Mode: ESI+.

{"title": 1, "prec_mz": 392.1713, "z": "1+", "data": {"137.060": [100, "C8H9O2+"], "147.044": 4, "153.055": 28, "157.065": [3, "C11H9O+"], "157.132": 2, "163.076": [5, "C10H11O2+"], "165.055": 3, "174.068": 4, "175.075": [12, "C11H11O2+"], "179.070": 3, "189.091": [14, "C12H13O2+"], "233.081": [22, "C13H13O4+"], "262.838": 2, "311.127": [10, "C19H19O4+"], "329.137": 5, "339.125": 3, "357.133": [23, "C20H21O6+"]}}
-> [M+NH4]+ of C20H22O7. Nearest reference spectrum Nortrachelogenin, c1cc(CC2(O)C(=O)OCC2Cc2ccc(O)c(OC)c2)cc(OC)c1O; the fit is partial, so an isomer is as likely. Belongs to Lignans, neolignans and related compounds / Furanoid lignans. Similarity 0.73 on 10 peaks. It comes off at 191 s.

{"title": 2, "prec_mz": 325.1069, "z": "1+", "data": {"107.049": [21, "C7H7O+"], "121.028": [100, "C7H5O2+"], "137.060": [43, "C8H9O2+"], "145.065": [9, "C10H9O+"], "151.039": [89, "C8H7O3+"], "173.060": [11, "C11H9O2+"], "189.055": [4, "C11H9O3+"], "191.070": 4, "199.039": [5, "C12H7O3+"], "201.055": [8, "C12H9O3+"], "209.096": [4, "C15H13O+"], "219.081": [15, "C16H11O+"], "237.091": [8, "C16H13O2+"], "247.075": [7, "C17H11O2+"], "265.086": [20, "C17H13O3+"], "279.100": 3, "297.112": [9, "C18H17O4+"], "325.107": [67, "C19H17O5+ precursor"]}}
-> Composition C19H17O5+; not identified further. Estimated probability 0.99. It comes off at 192 s.

{"title": 3, "prec_mz": 337.1069, "z": "1+", "data": {"249.091": [1, "C17H13O2+"], "262.062": [3, "C17H10O3+•"], "263.070": [1, "C17H11O3+"], "273.055": 1, "277.086": [18, "C18H13O3+"], "279.066": [2, "C17H11O4+"], "290.057": 1, "291.065": [2, "C18H11O4+"], "293.081": [3, "C18H13O4+"], "294.088": [6, "C18H14O4+•"], "305.081": [19, "C19H13O4+"], "306.088": [15, "C19H14O4+•"], "307.059": 1, "309.112": [2, "C19H17O4+"], "319.096": [2, "C20H15O4+"], "320.105": [3, "C20H16O4+•"], "322.083": [15, "C19H14O5+•"], "337.107": [100, "C20H17O5+ precursor"]}}
-> Composition C20H17O5+; not identified further. Estimated probability 1.00. It comes off at 195 s.
Structure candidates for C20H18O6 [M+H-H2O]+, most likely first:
3-Hydroxyterphenyllin, COc1cc(-c2ccc(O)cc2)c(OC)c(O)c1-c1ccc(O)c(O)c1 (28%)
not listed (72%)

{"title": 4, "prec_mz": 399.1432, "z": "1+", "data": {"91.054": [5, "C7H7+"], "119.049": [12, "C8H7O+"], "137.060": [5, "C8H9O2+"], "147.044": [100, "C9H7O2+"], "157.065": [5, "C11H9O+"], "189.091": [7, "C12H13O2+"], "205.086": [13, "C12H13O3+"], "217.086": [21, "C13H13O3+"], "235.097": [39, "C13H15O4+"]}}
-> Composition C22H23O7+; not identified further. Estimated probability 0.99. It comes off at 197 s.
Structure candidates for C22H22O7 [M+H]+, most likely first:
O=C(C=Cc1ccc(O)cc1)OCC(CO)COC(=O)C=Cc1ccc(O)cc1 (in silico) (11%)
O=C(C=Cc1ccc(O)cc1)OCC(CCO)OC(=O)C=Cc1ccc(O)cc1 (in silico) (4%)
not listed (85%)

{"title": 5, "prec_mz": 421.1254, "z": "1+", "data": {"147.044": [22, "C9H7O2+"], "148.047": 11, "153.161": 2, "179.070": [5, "C10H11O3+"], "272.027": 2, "380.119": 2, "421.127": [100, "C22H22NaO7+ precursor"]}}
-> Composition C22H22NaO7+; not identified further. Likely class: Cinnamic acids and derivatives. This ion alone may not settle the call. Estimated probability 0.97. It comes off at 198 s.

{"title": 6, "prec_mz": 339.1228, "z": "1+", "data": {"91.054": [11, "C7H7+"], "107.049": [36, "C7H7O+"], "119.086": [14, "C9H11+"], "121.028": 3, "131.049": [5, "C9H7O+"], "132.056": 4, "133.065": [5, "C9H9O+"], "137.060": 2, "145.065": 4, "147.044": [11, "C9H7O2+"], "147.081": [100, "C10H11O+"], "175.076": [33, "C11H11O2+"], "177.055": 2, "307.096": 2}}
-> Composition C20H19O5+; not identified further. Estimated probability 0.98. It comes off at 198 s.

{"title": 7, "prec_mz": 558.2717, "z": "1+", "data": {"131.049": [5, "C9H7O+"], "137.060": [100, "C8H9O2+"], "147.044": [6, "C9H7O2+"], "151.076": [38, "C9H11O2+"], "161.059": [5, "C10H9O2+"], "163.076": [22, "C10H11O2+"], "195.081": 3, "203.107": [11, "C13H15O2+"], "255.101": 3, "267.103": 4, "285.111": [12, "C17H17O4+"], "287.128": [24, "C17H19O4+"], "313.143": [5, "C19H21O4+"], "327.086": 3, "351.160": [5, "C22H23O4+"], "369.171": [4, "C22H25O5+"], "475.211": [10, "C29H31O6+"], "493.221": [14, "C29H33O7+"]}}
-> C30H40NO9+; most likely C30H36O9 as [M+NH4]+. No structure assigned. Estimated probability 0.99. It comes off at 199 s.
Structure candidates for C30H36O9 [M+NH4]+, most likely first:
COc1cc(CC(CO)C(CO)Cc2cc(OC)c3c(c2)C(CO)C(c2ccc(O)c(OC)c2)O3)ccc1O (21%)
not listed (79%)

{"title": 8, "prec_mz": 205.0863, "z": "1+", "data": {"91.054": 2, "103.055": 3, "115.054": [9, "C9H7+"], "117.070": [58, "C9H9+"], "131.049": [9, "C9H7O+"], "137.060": [17, "C8H9O2+"], "145.065": [100, "C10H9O+"], "163.075": [5, "C10H11O2+"], "173.060": [26, "C11H9O2+"], "175.076": 4, "177.091": [13, "C11H13O2+"], "187.075": 2, "205.086": [10, "C12H13O3+ precursor"]}}
-> C12H13O3+; most likely C12H12O3 as [M+H]+. No structure assigned. Likely class: Naphthalenes. Estimated probability 0.75. It comes off at 200 s.

{"title": 9, "prec_mz": 539.2306, "z": "1+", "data": {"107.049": 2, "137.060": [100, "C8H9O2+"], "147.044": [19, "C9H7O2+"], "151.039": [13, "C8H7O3+"], "151.075": 3, "161.060": 3, "175.075": 2, "201.090": 2, "213.092": 2, "219.101": [4, "C13H15O3+"], "259.097": 4, "261.112": [4, "C15H17O4+"], "317.117": 3, "349.144": 3, "357.132": 2, "367.154": [16, "C22H23O5+"], "379.153": 3, "397.167": 3}}
-> C30H35O9+; most likely C30H34O9 as [M+H]+. No structure assigned. Estimated probability 0.94. It comes off at 205 s.
Structure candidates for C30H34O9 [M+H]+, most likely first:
COc1cc(CC(CO)c2cc(CC3COC(=O)C3Cc3ccc(O)c(OC)c3)cc(OC)c2O)ccc1O (in silico) (6%)
Spathulatol, COc1cc(C2Oc3c(OC)cc4c(c3C2CO)C(c2ccc(O)c(OC)c2)C(CO)C(CO)C4)ccc1O (5%)
not listed (89%)

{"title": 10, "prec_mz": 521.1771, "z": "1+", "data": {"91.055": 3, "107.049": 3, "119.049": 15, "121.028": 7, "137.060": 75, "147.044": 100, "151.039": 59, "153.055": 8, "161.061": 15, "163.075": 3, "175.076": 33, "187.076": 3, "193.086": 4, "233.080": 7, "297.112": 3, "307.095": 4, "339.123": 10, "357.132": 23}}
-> Not annotated. It comes off at 205 s.

{"title": 11, "prec_mz": 301.1794, "z": "1+", "data": {"85.065": [35, "C5H9O+"], "149.060": 3, "177.055": [12, "C10H9O3+"], "183.081": 2, "197.132": 2, "199.112": 2, "207.066": 2, "207.117": 2, "225.128": [39, "C16H17O+"], "265.158": [18, "C19H21O+"], "283.169": [100, "C19H23O2+"], "301.179": [5, "C19H25O3+ precursor"]}}
-> Composition C19H25O3+; not identified further. Estimated probability 1.00. It comes off at 205 s.

{"title": 12, "prec_mz": 374.1604, "z": "1+", "data": {"137.060": [28, "C8H9O2+"], "151.039": 3, "165.054": [5, "C9H9O3+"], "168.023": 3, "187.075": [6, "C12H11O2+"], "205.148": 3, "215.070": [5, "C13H11O3+"], "233.081": [12, "C13H13O4+"], "272.104": [100, "C16H16O4+•"], "311.128": [13, "C19H19O4+"], "312.952": 3, "339.123": [20, "C20H19O5+"]}}
-> Best ion formula, uncertain: C20H24NO6+. Estimated probability 0.79. It comes off at 207 s.

{"title": 13, "prec_mz": 343.1179, "z": "1+", "data": {"131.049": [20, "C9H7O+"], "137.060": [31, "C8H9O2+"], "145.065": [16, "C10H9O+"], "147.044": [66, "C9H7O2+"], "151.039": [43, "C8H7O3+"], "159.044": [18, "C10H7O2+"], "162.067": [25, "C10H10O2+•"], "163.076": [7, "C10H11O2+"], "177.055": [10, "C10H9O3+"], "191.070": [28, "C11H11O3+"], "219.065": [100, "C12H11O4+"], "265.086": [7, "C17H13O3+"], "289.179": 6, "297.112": [16, "C18H17O4+"], "297.146": 6, "311.091": [89, "C18H15O5+"], "315.158": 8, "343.116": [13, "C19H19O6+ precursor"]}}
-> Composition C19H19O6+; not identified further. Estimated probability 0.99. It comes off at 207 s.

{"title": 14, "prec_mz": 572.2490, "z": "1+", "data": {"131.049": [12, "C9H7O+"], "137.060": [100, "C8H9O2+"], "151.076": [6, "C9H11O2+"], "153.055": [6, "C8H9O3+"], "161.060": [24, "C10H9O2+"], "163.076": [13, "C10H11O2+"], "175.076": [18, "C11H11O2+"], "187.075": [24, "C12H11O2+"], "247.097": [11, "C14H15O4+"], "285.112": [20, "C17H17O4+"], "297.111": 5, "315.101": 5, "337.143": [8, "C21H21O4+"], "347.128": [11, "C22H19O4+"], "355.156": 6, "365.139": [30, "C22H21O5+"], "383.149": [36, "C22H23O6+"], "507.202": [9, "C29H31O8+"]}}
-> C30H38NO10+; most likely C30H34O10 as [M+NH4]+. No structure assigned. Estimated probability 0.99. It comes off at 207 s.

{"title": 15, "prec_mz": 329.1024, "z": "1+", "data": {"137.060": [9, "C8H9O2+"], "149.060": 2, "153.070": [5, "C12H9+"], "177.055": [15, "C10H9O3+"], "181.065": [11, "C13H9O+"], "205.050": [7, "C11H9O4+"], "209.060": [7, "C14H9O2+"], "213.091": [5, "C14H13O2+"], "241.086": [9, "C15H13O3+"], "251.071": 3, "269.081": [27, "C16H13O4+"], "282.053": 5, "297.075": [100, "C17H13O5+"], "329.101": [3, "C18H17O6+ precursor"]}}
-> Composition C18H17O6+; not identified further. Estimated probability 0.99. It comes off at 209 s.

{"title": 16, "prec_mz": 420.2019, "z": "1+", "data": {"147.044": [5, "C9H7O2+"], "151.075": [100, "C9H11O2+"], "174.069": 3, "179.070": 2, "188.083": 6, "189.091": [36, "C12H13O2+"], "191.106": 4, "201.091": [10, "C13H13O2+"], "203.107": [8, "C13H15O2+"], "229.086": [6, "C14H13O3+"], "247.097": [86, "C14H15O4+"]}}
-> C22H30NO7+; most likely C22H26O7 as [M+NH4]+. No structure assigned. Estimated probability 0.99. It comes off at 210 s.
Structure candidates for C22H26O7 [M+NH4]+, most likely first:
Tupichilignan A, COc1ccc(CC2C(=O)OCC2C(O)c2ccc(OC)c(OC)c2)cc1OC (16%)
Methyltrachelogenin, COc1ccc(CC2COC(=O)C2(O)Cc2ccc(OC)c(OC)c2)cc1OC (8%)
not listed (76%)

{"title": 17, "prec_mz": 247.0965, "z": "1+", "data": {"89.124": 2, "132.993": 3, "136.998": 3, "158.073": 3, "159.080": [6, "C11H11O+"], "169.066": 4, "172.088": 4, "174.068": [17, "C11H10O2+•"], "185.990": 3, "188.083": [23, "C12H12O2+•"], "189.091": [100, "C12H13O2+"], "191.106": [6, "C12H15O2+"], "201.091": [30, "C13H13O2+"], "203.107": [18, "C13H15O2+"], "229.086": [14, "C14H13O3+"], "229.159": 3, "247.097": [43, "C14H15O4+ precursor"]}}
-> Composition C14H15O4+; not identified further. Estimated probability 1.00. It comes off at 210 s.

{"title": 18, "prec_mz": 249.1487, "z": "1+", "data": {"79.054": [10, "C6H7+"], "83.049": [100, "C5H7O+"], "99.080": 2, "105.070": [8, "C8H9+"], "107.086": 3, "123.081": [4, "C8H11O+"], "133.065": 2, "149.096": [5, "C10H13O+"], "151.075": [18, "C9H11O2+"], "231.137": 3, "249.148": [12, "C15H21O3+ precursor"]}}
-> Composition C15H21O3+; not identified further. Estimated probability 1.00. It comes off at 213 s.

{"title": 19, "prec_mz": 303.1949, "z": "1+", "data": {"85.065": [3, "C5H9O+"], "137.060": 2, "143.086": 2, "147.044": 2, "171.081": [67, "C12H11O+"], "209.133": 2, "211.113": 3, "227.143": [42, "C16H19O+"], "229.122": [23, "C15H17O2+"], "257.154": 2, "267.174": [16, "C19H23O+"], "285.185": [21, "C19H25O2+"], "303.195": [100, "C19H27O3+ precursor"]}}
-> Composition C19H27O3+; not identified further. Estimated probability 1.00. It comes off at 214 s.

{"title": 20, "prec_mz": 226.1804, "z": "1+", "data": {"81.070": [21, "C6H9+"], "83.086": [18, "C6H11+"], "84.960": 20, "93.070": [8, "C7H9+"], "95.086": [21, "C7H11+"], "97.065": [6, "C6H9O+"], "97.101": [13, "C7H13+"], "107.086": [19, "C8H11+"], "121.101": [17, "C9H13+"], "143.997": 11, "162.007": 31, "163.148": [31, "C12H19+"], "173.133": [8, "C13H17+"], "180.175": [75, "C12H22N+"], "181.159": [9, "C12H21O+"], "198.185": [7, "C12H24NO+"], "208.170": [8, "C13H22NO+"], "226.180": [100, "C13H24NO2+ precursor"]}}
-> Composition C13H24NO2+; not identified further. Estimated probability 1.00. It comes off at 223 s.
Structure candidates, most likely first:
13-amino-13-oxotridecanoic acid, NC(=O)CCCCCCCCCCCC(=O)O as [M+H-H2O]+ (in silico) (7%)
12-cyanododecanoic acid, N#CCCCCCCCCCCCC(=O)O as [M+H]+ (4%)
not listed (89%)

{"title": 21, "prec_mz": 510.2128, "z": "1+", "data": {"107.049": [48, "C7H7O+"], "137.060": [100, "C8H9O2+"], "145.065": [11, "C10H9O+"], "147.044": [6, "C9H7O2+"], "293.117": 3, "311.127": [7, "C19H19O4+"]}}
-> Composition C28H32NO8+; not identified further. Estimated probability 0.90. It comes off at 225 s.

{"title": 22, "prec_mz": 311.1273, "z": "1+", "data": {"107.049": [90, "C7H7O+"], "121.028": [11, "C7H5O2+"], "131.049": 2, "137.060": [100, "C8H9O2+"], "145.065": [27, "C10H9O+"], "149.060": 3, "159.081": 3, "175.075": [14, "C11H11O2+"], "187.039": 4, "187.076": [7, "C12H11O2+"], "217.086": [7, "C13H13O3+"], "219.080": 3, "251.106": 2, "261.091": 3, "279.102": [4, "C18H15O3+"], "283.131": 2, "293.117": 4, "311.127": [12, "C19H19O4+ precursor"]}}
-> Composition C19H19O4+; not identified further. Estimated probability 0.98. It comes off at 226 s.

{"title": 23, "prec_mz": 523.1964, "z": "1+", "data": {"91.054": [5, "C7H7+"], "119.049": [20, "C8H7O+"], "131.049": [5, "C9H7O+"], "137.060": [34, "C8H9O2+"], "147.044": [100, "C9H7O2+"], "151.039": [62, "C8H7O3+"], "157.065": [9, "C11H9O+"], "161.060": [5, "C10H9O2+"], "162.068": 6, "163.076": [6, "C10H11O2+"], "179.070": [26, "C10H11O3+"], "189.091": [23, "C12H13O2+"], "217.086": [11, "C13H13O3+"], "235.097": [8, "C13H15O4+"], "263.106": [5, "C18H15O2+"], "291.101": [14, "C19H15O3+"], "341.139": [49, "C20H21O5+"], "359.149": [16, "C20H23O6+"]}}
-> C29H31O9+; most likely C29H30O9 as [M+H]+. No structure assigned. Estimated probability 0.96. It comes off at 226 s.

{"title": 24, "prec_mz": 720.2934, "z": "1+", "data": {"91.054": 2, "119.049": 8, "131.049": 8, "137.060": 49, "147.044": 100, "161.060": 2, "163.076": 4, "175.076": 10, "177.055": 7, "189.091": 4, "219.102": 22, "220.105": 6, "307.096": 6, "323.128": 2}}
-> Not annotated. It comes off at 227 s.

{"title": 25, "prec_mz": 383.1489, "z": "1+", "data": {"129.070": 4, "131.086": [7, "C10H11+"], "141.070": [4, "C11H9+"], "157.065": [5, "C11H9O+"], "158.073": 2, "159.081": [9, "C11H11O+"], "169.065": [4, "C12H9O+"], "174.068": [12, "C11H10O2+•"], "175.076": 3, "186.068": 3, "189.091": [37, "C12H13O2+"], "191.107": 4, "201.091": [15, "C13H13O2+"], "219.102": [100, "C13H15O3+"]}}
-> Best ion formula, uncertain: C22H23O6+. Estimated probability 0.66. It comes off at 228 s.

{"title": 26, "prec_mz": 325.1431, "z": "1+", "data": {"103.054": [7, "C8H7+"], "107.049": [8, "C7H7O+"], "109.065": [4, "C7H9O+"], "121.028": 11, "131.049": [28, "C9H7O+"], "137.060": [100, "C8H9O2+"], "151.040": 9, "151.076": [88, "C9H11O2+"], "163.076": [86, "C10H11O2+"], "175.076": [12, "C11H11O2+"], "187.075": [27, "C12H11O2+"], "201.091": [10, "C13H13O2+"], "233.096": [8, "C17H13O+"], "261.091": [7, "C18H13O2+"], "265.122": [11, "C18H17O2+"], "293.081": 5, "293.117": [22, "C19H17O3+"], "325.143": [31, "C20H21O4+ precursor"]}}
-> Level 3: related to the [M+H-2H2O]+ ion of Secoisolariciresinol, COc1cc(CC(CO)C(CO)Cc2ccc(O)c(OC)c2)ccc1O, with -H2 (-2.0157 Da). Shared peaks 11, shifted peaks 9. That gives C20H21O4+. The scaffold is a hypothesis. It comes off at 228 s.

{"title": 27, "prec_mz": 507.2017, "z": "1+", "data": {"91.054": [5, "C7H7+ benzyl/tropylium"], "119.049": [12, "C8H7O+ (*C=Cc1ccc(O)cc1)"], "120.053": 5, "137.060": [9, "C8H9O2+ (*Cc1ccc(O)c(OC)c1)"], "138.063": 3, "147.044": [100, "C9H7O2+ coumaroyl acylium"], "148.047": 45, "151.076": [3, "C9H11O2+"], "159.081": [4, "C11H11O+"], "163.076": [3, "C10H11O2+"], "174.068": 4, "175.073": 4, "189.091": [15, "C12H13O2+"], "190.094": 11, "201.091": [7, "C13H13O2+"], "202.095": 6, "219.102": [69, "C13H15O3+"], "220.105": 53}}
-> Neutral formula C29H30O8 ([M+H]+); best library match Lariciresinol p-coumarate, SMILES COc1cc(CC2COC(c3ccc(O)c(OC)c3)C2COC(=O)C=Cc2ccc(O)cc2)ccc1O. Belongs to Lignans, neolignans and related compounds / Furanoid lignans. It comes off at 229 s.

{"title": 28, "prec_mz": 189.0906, "z": "1+", "data": {"88.953": 2, "118.927": 2, "127.054": [2, "C10H7+"], "128.062": 2, "129.070": [19, "C10H9+"], "133.102": [2, "C10H13+"], "147.045": [2, "C9H7O2+"], "148.047": 2, "157.065": [17, "C11H9O+"], "158.073": 2, "161.060": [3, "C10H9O2+"], "174.068": [35, "C11H10O2+•"], "189.091": [100, "C12H13O2+ precursor"]}}
-> Composition C12H13O2+; not identified further. Estimated probability 1.00. It comes off at 229 s.

{"title": 29, "prec_mz": 313.1068, "z": "1+", "data": {"95.049": [7, "C6H7O+"], "102.046": 8, "103.054": 3, "130.041": 9, "131.049": [8, "C9H7O+"], "147.044": [10, "C9H7O2+"], "149.060": [5, "C9H9O2+"], "151.039": [6, "C8H7O3+"], "161.060": [8, "C10H9O2+"], "162.068": [28, "C10H10O2+•"], "165.070": 3, "177.055": [4, "C10H9O3+"], "193.065": [5, "C14H9O+"], "221.060": 3, "225.091": 3, "253.086": [5, "C16H13O3+"], "281.081": [100, "C17H13O4+"], "313.107": [4, "C18H17O5+ precursor"]}}
-> Composition C18H17O5+; not identified further. Estimated probability 1.00. It comes off at 230 s.

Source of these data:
Organism or sample type: Cucumis melo
Acquired on: Q Exactive
Treatment: Bacillus FZB42
Material: root
Project: bacterized plants
Accession: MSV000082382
